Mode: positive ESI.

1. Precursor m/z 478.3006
101.060  13 = C5H9O2+
111.044  20 = C6H7O2+
129.055  16 = C6H9O3+
147.065  15 = C6H11O4+
201.113  10 = C10H17O4+
215.128  100 = C11H19O4+
233.139  10 = C11H21O5+
287.185  9 = C15H27O5+
292.115  49
343.175  16
406.183  50
406.268  12
415.233  39 = C21H35O8+ loss of C2H9NO
455.134  8
What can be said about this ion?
C23H44NO9+; most likely C23H40O9 as [M+NH4]+. No structure assigned. Retention time: 483 s.

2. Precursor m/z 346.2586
76.040  100 = C2H6NO2+
81.070  34 = C6H9+
83.086  20 = C6H11+
95.086  44 = C7H11+
97.102  22 = C7H13+
109.101  33 = C8H13+
123.117  17 = C9H15+
127.112  17 = C8H15O+
133.101  20 = C10H13+
217.195  41 = C16H25+
235.206  28 = C16H27O+
271.227  49 = C16H31O3+ loss of C2H5NO2
310.237  23 = C18H32NO3+ loss of 2 H2O
328.248  18 = C18H34NO4+ loss of H2O
Which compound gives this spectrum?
C18H36NO5+; most likely C18H35NO5 as [M+H]+. No structure assigned. Likely class: Carboxylic acids and derivatives. Retention time: 484 s.

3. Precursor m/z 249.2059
81.070  9 = C6H9+
95.086  11 = C7H11+
97.102  18 = C7H13+
105.070  13 = C8H9+
109.101  12 = C8H13+
115.112  100 = C7H15O+
117.091  68 = C6H13O2+
119.086  18 = C9H11+
133.102  10 = C10H13+
145.102  9
173.154  70 = C10H21O2+ loss of C3H8O2
189.127  13
203.144  13
231.138  21
What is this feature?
C13H29O4+; most likely C13H28O4 as [M+H]+. No structure assigned. Retention time: 484 s.

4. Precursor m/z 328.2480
76.040  18 = C2H6NO2+
85.029  100 = C4H5O2+
85.065  39 = C5H9O+
95.086  17 = C7H11+
97.065  34 = C6H9O+
99.044  34 = C5H7O2+
107.086  14 = C8H11+
109.101  14 = C8H13+
113.060  48 = C6H9O2+
143.034  19 = C6H7O4+
269.175  33 = C15H25O4+ loss of C3H9N
293.175  23
311.184  24
328.248  57 = C18H34NO4+ precursor
What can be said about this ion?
Composition C18H34NO4+; not identified further. Retention time: 484 s.

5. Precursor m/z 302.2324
76.040  100
81.070  35 = C6H9+
83.086  23 = C6H11+
93.071  22 = C7H9+
95.086  75 = C7H11+
107.086  31 = C8H11+
109.102  48 = C8H13+
121.101  32 = C9H13+
135.117  35 = C10H15+
171.102  23 = C9H15O3+
249.185  60 = C16H25O2+ loss of 2 H2O + NH3
267.196  49 = C16H27O3+ loss of H2O + NH3
284.219  44
285.170  27
Which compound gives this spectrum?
Composition C16H32NO4+; not identified further. Retention time: 487 s.

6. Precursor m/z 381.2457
79.055  10 = C6H7+
81.070  15 = C6H9+
93.070  17 = C7H9+
95.086  10 = C7H11+
105.070  11 = C8H9+
107.086  8 = C8H11+
109.065  7 = C7H9O+
119.086  7 = C9H11+
121.065  9 = C8H9O+
121.101  11 = C9H13+
133.101  8 = C10H13+
177.127  13 = C12H17O+
205.159  8 = C14H21O+
381.247  100 = C22H37O3S+ precursor
Annotation?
Level 4: C22H37O3S+. Retention time: 491 s.

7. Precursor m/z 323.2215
83.050  9 = C5H7O+
85.065  31 = C5H9O+
95.086  12 = C7H11+
107.086  9 = C8H11+
109.101  50 = C8H13+
111.081  16 = C7H11O+
135.080  9 = C9H11O+
201.164  11 = C15H21+
227.179  14 = C17H23+ loss of C2H8O4
229.159  18 = C16H21O+ loss of C3H10O3
245.190  11 = C17H25O+ loss of C2H6O3
269.190  22 = C19H25O+ loss of 3 H2O
287.200  100 = C19H27O2+ loss of 2 H2O
305.211  10 = C19H29O3+ loss of H2O
Best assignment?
Composition C19H31O4+; not identified further. Retention time: 492 s.

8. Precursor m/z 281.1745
95.086  29 = C7H11+
107.086  23 = C8H11+
109.101  46 = C8H13+
121.101  20 = C9H13+
123.081  19 = C8H11O+
133.101  19 = C10H13+
137.096  74 = C9H13O+
189.164  34 = C14H21+ loss of C2H4O4
217.158  21 = C15H21O+ loss of CH2O2 + H2O
227.143  20 = C16H19O+ loss of 3 H2O
235.169  30 = C15H23O2+ loss of CH2O2
245.154  100 = C16H21O2+ loss of 2 H2O
263.164  44 = C16H23O3+ loss of H2O
281.174  28 = C16H25O4+ precursor
What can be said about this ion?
Composition C16H25O4+; not identified further. Retention time: 498 s.

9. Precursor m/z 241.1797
81.070  17 = C6H9+
95.086  27 = C7H11+
99.044  21 = C5H7O2+
107.086  48 = C8H11+
109.101  100 = C8H13+
121.101  32 = C9H13+
123.117  15 = C9H15+
147.117  17 = C11H15+ loss of C3H10O3
161.132  17 = C12H17+ loss of C2H8O3
163.148  73 = C12H19+ loss of C2H6O3
165.127  18 = C11H17O+ loss of C3H8O2
187.148  16 = C14H19+ loss of 3 H2O
205.159  36 = C14H21O+ loss of 2 H2O
223.169  51 = C14H23O2+ loss of H2O
Best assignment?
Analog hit: 7-methylidene-10-oxo-4-propan-2-ylundec-5-enoic acid | C=C(C=CC(CCC(=O)O)C(C)C)CCC(C)=O | [M+H]+ | delta -12.0000 | -C. Formula C14H24O3, [M+H]+. The formula is firmer than the structure. Retention time: 499 s.

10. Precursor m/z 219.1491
83.086  5 = C6H11+
94.066  73 = C6H8N+
100.112  6 = C6H14N+
137.071  40 = C7H9N2O+ loss of C6H10
219.149  100 = C13H19N2O+ precursor
Best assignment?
Composition C13H19N2O+; not identified further. Retention time: 501 s.

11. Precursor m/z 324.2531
91.055  12 = C7H7+
95.086  8 = C7H11+
117.070  10 = C9H9+
119.086  14 = C9H11+
131.086  8 = C10H11+
133.101  28 = C10H13+
173.132  13 = C13H17+
175.148  37 = C13H19+
191.143  11 = C13H19O+
288.232  20 = C19H30NO+ loss of 2 H2O
289.180  9
306.243  45 = C19H32NO2+ loss of H2O
307.191  8
324.254  100 = C19H34NO3+ precursor
Annotation?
C19H34NO3+; most likely C19H33NO3 as [M+H]+. No structure assigned. Retention time: 502 s.

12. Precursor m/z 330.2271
81.070  6 = C6H9+
85.029  100 = C4H5O2+
85.065  16 = C5H9O+
95.086  14 = C7H11+
101.060  6 = C5H9O2+
107.086  10 = C8H11+
109.102  10 = C8H13+
113.060  6 = C6H9O2+
121.101  11 = C9H13+
125.096  7 = C8H13O+
249.185  9 = C16H25O2+ loss of CH7NO3
271.190  9 = C15H27O4+ loss of C2H5NO
277.179  10
295.190  6
Annotation?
Lipid: CAR 10:1;O (C17H31NO5, [M+H]+). Only the carbons, unsaturation and extra oxygens of the chain are known. Retention time: 503 s.

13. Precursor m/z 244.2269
81.070  34 = C6H9+
83.086  40 = C6H11+
93.070  29 = C7H9+
95.086  52 = C7H11+
97.102  42 = C7H13+
107.086  41 = C8H11+
109.102  41 = C8H13+
121.101  48 = C9H13+
125.096  31 = C8H13O+
135.117  70
149.132  33 = C11H17+ loss of C3H13NO2
191.179  100 = C14H23+ loss of 2 H2O + NH3
209.154  71
209.190  50 = C14H25O+ loss of H2O + NH3
Best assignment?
Composition C14H30NO2+; not identified further. Retention time: 503 s.

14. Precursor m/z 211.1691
81.070  13 = C6H9+
85.065  13 = C5H9O+
93.070  21 = C7H9+
95.086  27 = C7H11+
97.065  13 = C6H9O+
105.070  18 = C8H9+
107.086  33 = C8H11+
109.101  32 = C8H13+
119.086  30
133.101  24 = C10H13+ loss of C3H10O2
135.117  100 = C10H15+ loss of C3H8O2
137.096  80 = C9H13O+ loss of C4H10O
153.127  16 = C10H17O+ loss of C3H6O
175.148  32 = C13H19+ loss of 2 H2O
What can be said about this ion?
C13H23O2+; most likely C13H22O2 as [M+H]+. No structure assigned. Retention time: 511 s.

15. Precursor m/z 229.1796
81.070  8 = C6H9+
85.065  6 = C5H9O+
93.070  8 = C7H9+
95.086  12 = C7H11+
105.070  13 = C8H9+
107.086  13 = C8H11+
109.101  10 = C8H13+
119.086  22 = C9H11+
133.101  18 = C10H13+ loss of C3H12O3
135.117  100 = C10H15+ loss of C3H10O3
153.127  7 = C10H17O+ loss of C3H8O2
175.148  49 = C13H19+ loss of 3 H2O
193.159  8 = C13H21O+ loss of 2 H2O
212.066  6
Best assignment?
C13H25O3+; most likely C13H24O3 as [M+H]+. No structure assigned. Retention time: 512 s.

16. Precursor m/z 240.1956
81.070  49 = C6H9+
83.086  12 = C6H11+
93.070  13 = C7H9+
95.086  100 = C7H11+
97.101  9 = C7H13+
107.086  15 = C8H11+
109.101  31 = C8H13+
121.101  24 = C9H13+
135.117  10 = C10H15+
177.164  10 = C13H21+ loss of CH5NO2
183.174  13 = C12H23O+ loss of C2H3NO
187.148  19 = C14H19+ loss of 2 H2O + NH3
223.169  22 = C14H23O2+ loss of NH3
240.198  18 = C14H26NO2+ precursor
Which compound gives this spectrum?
Composition C14H26NO2+; not identified further. Retention time: 514 s.

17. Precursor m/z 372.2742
76.040  100 = C2H6NO2+
81.070  68 = C6H9+
85.102  27 = C6H13+
93.070  28 = C7H9+
95.086  87 = C7H11+
107.086  34 = C8H11+
109.101  48 = C8H13+
121.101  33 = C9H13+
133.101  30 = C10H13+
147.117  33 = C11H15+
149.132  28 = C11H17+
243.211  37 = C18H27+
261.221  42 = C18H29O+
279.232  97 = C18H31O2+ loss of C2H7NO3
Identity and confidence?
C20H38NO5+; most likely C20H37NO5 as [M+H]+. No structure assigned. Retention time: 518 s.

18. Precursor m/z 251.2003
81.071  38 = C6H9+
83.086  47 = C6H11+
93.070  36 = C7H9+
95.086  60 = C7H11+
107.086  55 = C8H11+
109.101  100 = C8H13+
119.086  36 = C9H11+
133.101  42 = C10H13+
135.117  41 = C10H15+
147.117  56 = C11H15+
173.133  36 = C13H17+ loss of C3H10O2
191.143  34 = C13H19O+ loss of C3H8O
233.154  97
251.201  38 = C16H27O2+ precursor
Identity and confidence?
Composition C16H27O2+; not identified further. Retention time: 519 s.

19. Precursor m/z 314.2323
119.086  25 = C9H11+
145.101  34 = C11H13+
161.132  33 = C12H17+
173.132  27
175.148  99
193.159  23 = C13H21O+
203.143  21 = C14H19O+
215.179  36 = C16H23+ loss of CH9NO4
233.190  39 = C16H25O+ loss of CH7NO3
237.185  30 = C15H25O2+ loss of C2H7NO2
251.201  22 = C16H27O2+ loss of CH5NO2
261.185  23 = C17H25O2+ loss of 2 H2O + NH3
279.195  100 = C17H27O3+ loss of H2O + NH3
297.206  45 = C17H29O4+ loss of NH3
Which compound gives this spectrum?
C17H32NO4+; most likely C17H28O4 as [M+NH4]+. No structure assigned. Retention time: 520 s.

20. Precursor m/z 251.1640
81.070  38 = C6H9+
83.086  44 = C6H11+
95.086  74 = C7H11+
107.086  56 = C8H11+
109.102  100 = C8H13+
119.086  38 = C9H11+
121.101  54 = C9H13+
133.101  40 = C10H13+
135.117  46 = C10H15+
173.133  39 = C13H17+ loss of C2H6O3
191.143  45 = C13H19O+ loss of C2H4O2
233.154  63 = C15H21O2+ loss of H2O
233.189  43
251.164  65 = C15H23O3+ precursor
What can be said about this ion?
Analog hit: 5-hydroxyculmorin | CC1(C)C(O)CCC2(C)C3C(O)CC2(C)C(O)C31 | [M+H-H2O]+ | delta +13.9793 | +O -H2. That gives C15H23O3+. Likely change: CH2 oxidized to a carbonyl. Treat the relationship as a lead only. Retention time: 520 s.

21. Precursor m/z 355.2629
95.086  8 = C7H11+
105.070  8 = C8H9+
107.086  10 = C8H11+
119.086  9 = C9H11+
133.101  9 = C10H13+
145.101  10 = C11H13+
147.117  11 = C11H15+
159.117  11 = C12H15+
161.132  7 = C12H17+
199.148  7 = C15H19+
213.164  12 = C16H21+
227.179  7 = C17H23+
245.153  7 = C16H21O2+
355.263  100 = C24H35O2+ precursor
Annotation?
Composition C24H35O2+; not identified further. Likely class: Steroids and steroid derivatives. Retention time: 527 s.

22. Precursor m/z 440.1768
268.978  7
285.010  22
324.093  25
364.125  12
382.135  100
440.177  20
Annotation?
Unassigned. Retention time: 531 s.

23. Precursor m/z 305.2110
81.070  43 = C6H9+
85.065  53 = C5H9O+
95.086  58 = C7H11+
107.086  59 = C8H11+
109.065  44 = C7H9O+
109.102  63 = C8H13+
119.086  48 = C9H11+
121.101  52 = C9H13+
123.081  39 = C8H11O+
133.102  46 = C10H13+
171.117  38 = C13H15+
269.190  59 = C19H25O+ loss of 2 H2O
287.201  100 = C19H27O2+ loss of H2O
305.210  91 = C19H29O3+ precursor
What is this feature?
Composition C19H29O3+; not identified further. Retention time: 537 s.

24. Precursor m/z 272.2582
86.061  6 = C4H8NO+
95.086  6 = C7H11+
100.076  16 = C5H10NO+
213.185  8 = C13H25O2+ loss of C3H9N
248.065  7
254.248  100 = C16H32NO+ loss of H2O
What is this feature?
C16H34NO2+; most likely C16H33NO2 as [M+H]+. No structure assigned. Retention time: 540 s.

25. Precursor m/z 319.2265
93.070  13 = C7H9+
107.086  29 = C8H11+
109.102  6 = C8H13+
119.086  10 = C9H11+
121.101  9 = C9H13+
133.101  6 = C10H13+
135.117  100 = C10H15+
145.101  6 = C11H13+
147.117  8 = C11H15+
183.117  6
197.133  6
283.205  21 = C20H27O+ loss of 2 H2O
301.216  35 = C20H29O2+ loss of H2O
319.226  91 = C20H31O3+ precursor
Which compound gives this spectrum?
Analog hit: 3,8,12,16-tetramethyl-7,18-dioxatricyclo[13.3.0.06,8]octadeca-2,11,15-trien-17-one | CC1=CCCC2(C)OC2CCC(C)=CC2OC(=O)C(C)=C2CC1 | [M+H]+ | delta +2.0157 | +H2. Ion C20H31O3+, neutral C20H30O3. The link is tentative. Retention time: 543 s.

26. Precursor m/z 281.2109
81.070  26 = C6H9+
93.070  17 = C7H9+
95.086  60 = C7H11+
107.086  40 = C8H11+
109.101  100 = C8H13+
119.086  19 = C9H11+
121.101  41 = C9H13+
123.117  27 = C9H15+
135.117  28 = C10H15+
147.117  19 = C11H15+
161.132  18 = C12H17+
177.164  28 = C13H21+
211.112  20
217.195  28 = C16H25+ loss of CH2O2 + H2O
What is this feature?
Composition C17H29O3+; not identified further. Retention time: 548 s.

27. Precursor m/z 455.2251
81.071  6 = C6H9+
83.086  5 = C6H11+
95.086  8 = C7H11+
109.065  6 = C7H9O+
109.101  32 = C8H13+
110.105  18
121.102  5 = C9H13+
123.081  7 = C8H11O+
127.112  44 = C8H15O+
128.115  33
135.081  5 = C9H11O+
145.102  5 = C11H13+
239.146  5
455.225  100 = C21H36NaO9+ precursor
What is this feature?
C21H36NaO9+; most likely C21H36O9 as [M+Na]+. No structure assigned. This ion alone may not settle the call. Retention time: 552 s.

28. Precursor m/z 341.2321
95.086  55 = C7H11+
109.101  88 = C8H13+
121.101  37 = C9H13+
137.096  82 = C9H13O+
149.132  56 = C11H17+
151.112  45 = C10H15O+
151.148  45 = C11H19+
177.127  66 = C12H17O+
235.206  52 = C16H27O+
269.190  56 = C19H25O+ loss of H8O4
277.216  59 = C18H29O2+ loss of CH2O2 + H2O
287.200  100 = C19H27O2+ loss of 3 H2O
295.227  39 = C18H31O3+ loss of CH2O2
305.211  95 = C19H29O3+ loss of 2 H2O
Best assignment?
Composition C19H33O5+; not identified further. Retention time: 554 s.

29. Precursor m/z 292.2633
135.080  7 = C9H11O+
149.096  9 = C10H13O+
163.112  68 = C11H15O+
177.128  6 = C12H17O+
191.143  11 = C13H19O+
247.205  100 = C17H27O+ loss of C2H7N
292.264  61 = C19H34NO+ precursor
What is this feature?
Composition C19H34NO+; not identified further. Likely class: Benzene and substituted derivatives. Retention time: 554 s.

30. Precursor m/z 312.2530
81.070  9 = C6H9+
93.070  8 = C7H9+
95.050  25 = C6H7O+
95.086  10 = C7H11+
107.086  8 = C8H11+
121.101  8 = C9H13+
149.023  46
209.117  10
210.120  19
235.205  8 = C16H27O+ loss of C2H7NO2
238.115  16
277.216  100 = C18H29O2+ loss of H2O + NH3
294.243  28 = C18H32NO2+ loss of H2O
295.226  37
Identity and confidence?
Composition C18H34NO3+; not identified further. Retention time: 555 s.

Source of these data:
Source given for the study: environmental samples
Instrument: Q Exactive
Study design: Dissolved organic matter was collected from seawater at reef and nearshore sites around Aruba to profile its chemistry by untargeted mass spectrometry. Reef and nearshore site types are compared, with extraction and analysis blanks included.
Material: seawater dissolved organic matter
Extract: solid phase extraction (PPL), methanol elution
Depth (m): 10
Setting: nearshore
Method: C18 reverse phase, Q Exactive
Dataset: DOM samples from Aruba 2019
Keywords: dissolved organic matter
